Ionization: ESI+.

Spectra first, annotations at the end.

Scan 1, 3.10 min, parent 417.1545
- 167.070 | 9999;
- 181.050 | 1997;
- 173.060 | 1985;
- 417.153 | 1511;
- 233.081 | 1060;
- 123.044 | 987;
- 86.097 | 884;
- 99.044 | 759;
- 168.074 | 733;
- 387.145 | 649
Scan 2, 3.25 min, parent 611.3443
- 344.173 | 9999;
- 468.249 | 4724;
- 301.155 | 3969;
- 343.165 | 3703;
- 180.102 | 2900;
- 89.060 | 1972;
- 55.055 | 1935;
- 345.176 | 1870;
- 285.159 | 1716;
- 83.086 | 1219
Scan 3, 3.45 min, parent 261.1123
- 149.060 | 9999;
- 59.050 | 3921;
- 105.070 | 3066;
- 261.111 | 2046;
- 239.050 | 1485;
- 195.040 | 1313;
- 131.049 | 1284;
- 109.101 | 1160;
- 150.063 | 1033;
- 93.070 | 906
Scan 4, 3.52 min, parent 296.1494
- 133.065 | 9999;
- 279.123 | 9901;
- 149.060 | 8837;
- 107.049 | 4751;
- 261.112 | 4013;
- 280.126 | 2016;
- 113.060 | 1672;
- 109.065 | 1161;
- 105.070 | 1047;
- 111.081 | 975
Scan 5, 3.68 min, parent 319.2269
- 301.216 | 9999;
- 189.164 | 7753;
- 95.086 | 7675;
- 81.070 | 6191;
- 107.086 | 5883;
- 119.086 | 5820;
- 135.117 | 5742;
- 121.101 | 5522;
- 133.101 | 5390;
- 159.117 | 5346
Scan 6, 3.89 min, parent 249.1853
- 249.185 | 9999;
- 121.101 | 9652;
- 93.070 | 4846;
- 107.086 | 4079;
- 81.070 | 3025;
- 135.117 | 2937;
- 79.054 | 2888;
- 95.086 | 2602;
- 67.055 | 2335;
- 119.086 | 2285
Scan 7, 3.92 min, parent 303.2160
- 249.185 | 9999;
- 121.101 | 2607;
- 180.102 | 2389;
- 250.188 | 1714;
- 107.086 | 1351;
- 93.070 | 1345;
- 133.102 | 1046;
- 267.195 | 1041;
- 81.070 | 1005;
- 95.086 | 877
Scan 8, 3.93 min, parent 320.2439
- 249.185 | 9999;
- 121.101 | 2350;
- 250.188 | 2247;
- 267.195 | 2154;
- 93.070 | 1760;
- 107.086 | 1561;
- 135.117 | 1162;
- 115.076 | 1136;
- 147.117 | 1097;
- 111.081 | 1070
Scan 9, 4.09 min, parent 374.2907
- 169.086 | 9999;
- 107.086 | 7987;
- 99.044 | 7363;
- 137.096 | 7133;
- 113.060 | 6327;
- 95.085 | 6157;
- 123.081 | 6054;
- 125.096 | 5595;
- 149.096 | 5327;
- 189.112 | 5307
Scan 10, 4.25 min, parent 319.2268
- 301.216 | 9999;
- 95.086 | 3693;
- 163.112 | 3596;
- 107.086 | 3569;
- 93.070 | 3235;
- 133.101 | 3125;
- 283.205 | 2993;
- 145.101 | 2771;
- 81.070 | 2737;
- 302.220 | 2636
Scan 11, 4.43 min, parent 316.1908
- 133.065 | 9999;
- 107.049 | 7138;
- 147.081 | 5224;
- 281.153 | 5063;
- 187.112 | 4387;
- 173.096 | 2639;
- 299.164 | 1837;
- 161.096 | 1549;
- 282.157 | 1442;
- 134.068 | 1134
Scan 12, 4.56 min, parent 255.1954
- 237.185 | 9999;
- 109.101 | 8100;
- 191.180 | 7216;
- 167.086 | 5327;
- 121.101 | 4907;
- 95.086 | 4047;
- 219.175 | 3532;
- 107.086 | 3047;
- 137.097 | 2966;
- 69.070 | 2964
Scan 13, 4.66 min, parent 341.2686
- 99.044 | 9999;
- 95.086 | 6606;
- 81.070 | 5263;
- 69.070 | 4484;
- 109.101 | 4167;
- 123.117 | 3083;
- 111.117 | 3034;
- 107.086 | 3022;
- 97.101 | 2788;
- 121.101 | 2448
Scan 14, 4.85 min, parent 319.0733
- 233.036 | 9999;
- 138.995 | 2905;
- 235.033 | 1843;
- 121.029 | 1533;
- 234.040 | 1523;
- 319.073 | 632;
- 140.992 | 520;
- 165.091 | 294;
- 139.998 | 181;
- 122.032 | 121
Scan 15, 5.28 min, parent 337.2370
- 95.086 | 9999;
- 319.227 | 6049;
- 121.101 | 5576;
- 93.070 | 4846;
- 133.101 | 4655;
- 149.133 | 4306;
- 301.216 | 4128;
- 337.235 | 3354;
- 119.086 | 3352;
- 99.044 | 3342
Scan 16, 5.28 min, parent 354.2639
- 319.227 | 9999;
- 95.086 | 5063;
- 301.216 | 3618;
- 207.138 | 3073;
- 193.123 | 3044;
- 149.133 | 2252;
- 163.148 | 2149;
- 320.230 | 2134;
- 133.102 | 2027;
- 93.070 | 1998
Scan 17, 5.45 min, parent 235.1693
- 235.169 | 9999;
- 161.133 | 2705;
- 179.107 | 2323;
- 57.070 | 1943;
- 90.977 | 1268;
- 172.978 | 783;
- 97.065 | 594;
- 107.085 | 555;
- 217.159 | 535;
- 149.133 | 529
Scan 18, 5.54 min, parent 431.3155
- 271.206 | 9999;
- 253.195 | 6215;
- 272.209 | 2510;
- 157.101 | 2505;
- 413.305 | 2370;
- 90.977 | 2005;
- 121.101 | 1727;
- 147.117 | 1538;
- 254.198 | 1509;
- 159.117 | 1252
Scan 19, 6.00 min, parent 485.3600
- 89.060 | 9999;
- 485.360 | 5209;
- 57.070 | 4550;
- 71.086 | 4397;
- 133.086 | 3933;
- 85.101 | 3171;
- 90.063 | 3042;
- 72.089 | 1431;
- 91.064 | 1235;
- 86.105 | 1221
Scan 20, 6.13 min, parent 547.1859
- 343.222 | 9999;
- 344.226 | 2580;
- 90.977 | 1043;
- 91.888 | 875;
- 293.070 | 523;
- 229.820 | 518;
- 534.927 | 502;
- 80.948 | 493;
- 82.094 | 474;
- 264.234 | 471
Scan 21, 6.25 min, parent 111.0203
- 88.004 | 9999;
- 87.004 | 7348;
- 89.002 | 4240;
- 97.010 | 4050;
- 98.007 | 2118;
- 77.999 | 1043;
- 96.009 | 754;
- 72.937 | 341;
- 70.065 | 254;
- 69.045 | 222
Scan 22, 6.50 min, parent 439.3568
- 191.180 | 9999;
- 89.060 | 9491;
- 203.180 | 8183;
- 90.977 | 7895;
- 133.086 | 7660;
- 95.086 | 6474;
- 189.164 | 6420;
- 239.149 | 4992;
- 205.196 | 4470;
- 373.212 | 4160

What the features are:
1 (417.1545): Ion formula C22H25O8+; adduct and structure open. (p = 0.97)
2 (611.3443): C33H47N4O7+; most likely C33H46N4O7 as [M+H]+. No structure assigned. Class: Tetrapyrroles and derivatives.
3 (261.1123): Ion formula C15H17O4+; adduct and structure open. (p = 1.00)
4 (296.1494): C15H22NO5+; most likely C15H18O5 as [M+NH4]+. No structure assigned. (p = 0.98)
5 (319.2269): Ion formula C20H31O3+; adduct and structure open. (p = 1.00)
6 (249.1853): Ion formula C16H25O2+; adduct and structure open.
7 (303.2160): C16H31O5+; most likely C16H30O5 as [M+H]+. No structure assigned. (p = 0.98)
8 (320.2439): C16H34NO5+; most likely C16H30O5 as [M+NH4]+. No structure assigned. (p = 0.96)
9 (374.2907): Tentative composition C20H40NO5+.
10 (319.2268): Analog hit: FA 18:2;O3 | [M+H-2H2O]+ | delta +26.0157 | +C2H2. Ion formula C20H31O3+. Treat the relationship as a lead only.
11 (316.1908): C19H26NO3+; most likely C19H22O3 as [M+NH4]+. No structure assigned. (p = 0.98).
Candidates for C19H22O3 [M+NH4]+, with the chance of each: 1,7-bis(3-hydroxyphenyl)heptan-3-one, O=C(CCCCc1cccc(O)c1)CCc1cccc(O)c1, p=0.26; 1,7-bis(3-hydroxyphenyl)heptan-4-one, O=C(CCCc1cccc(O)c1)CCCc1cccc(O)c1, p=0.04; something else, p=0.70
12 (255.1954): Ion formula C15H27O3+; adduct and structure open. (p = 1.00)
13 (341.2686): Level 3: related to FA 18:2;O, with +C2H4O (+44.0262 Da). Likely C20H36O4, observed as [M+H]+. Treat the relationship as a lead only.
14 (319.0733): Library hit: Fenofibric acid; C17H15ClO4; [M+H]+; CC(C)(Oc1ccc(C(=O)c2ccc(Cl)cc2)cc1)C(=O)O.
15 (337.2370): Ion formula C20H33O4+; adduct and structure open. (p = 1.00)
16 (354.2639): C20H36NO4+; most likely C20H32O4 as [M+NH4]+. No structure assigned.
17 (235.1693): Ion formula C15H23O2+; adduct and structure open.
Candidates for C15H22O2 [M+H]+, with the chance of each: 3,5-Di-tert-butylsalicylaldehyde, CC(C)(C)c1cc(C=O)c(O)c(C(C)(C)C)c1, p=0.11; 3,5-Ditert-butyl-4-hydroxybenzaldehyde, CC(C)(C)c1cc(C=O)cc(C(C)(C)C)c1O, p=0.08; something else, p=0.81
18 (431.3155): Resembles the [M+H]+ spectrum of diosgenin (CC1CCC2(OC1)OC1CC3C4CC=C5CC(O)CCC5(C)C4CCC3(C)C1C2C, m/z 415.3207); the precursor differs by +O. Formula C27H42O4, [M+H]+. Likely change: an extra oxygen (hydroxylated or oxidized form). The link is tentative.
19 (485.3600): C29H50NaO4+; most likely C29H50O4 as [M+Na]+. No structure assigned. Another ion of the same compound would help confirm this. (p = 0.91)
20 (547.1859): Unknown.
21 (111.0203): Unassigned.
22 (439.3568): Ion formula C30H47O2+; adduct and structure open.
Candidates, with the chance of each: Oleanolic acid, CC1(C)CCC2(C(=O)O)CCC3(C)C(=CCC4C5(C)CCC(O)C(C)(C)C5CCC43C)C2C1 as [M+H-H2O]+, p=0.15; CC1(C)CCC2(C(=O)O)CCC3(C)C(=CCC4C5(C)CC=CC(C)(C)C5CCC43C)C2C1 as [M+H]+, p=0.08; Ursolic acid (Malol), CC1CC(C(=O)O)C2CCC3(C)C(=CCC4C5(C)CCC(O)C(C)(C)C5CCC43C)C2C1C as [M+H-H2O]+, p=0.06; Betulinic Acid, C=C(C)C1CCC2(C(=O)O)CCC3(C)C(CCC4C5(C)CCC(O)C(C)(C)C5CCC43C)C12 as [M+H-H2O]+, p=0.06; CC1CCC2(C(=O)O)CCC3(C)C(=CCC4C5(C)CC=CC(C)(C)C5CCC43C)C2C1C as [M+H]+, p=0.04; something else, p=0.61
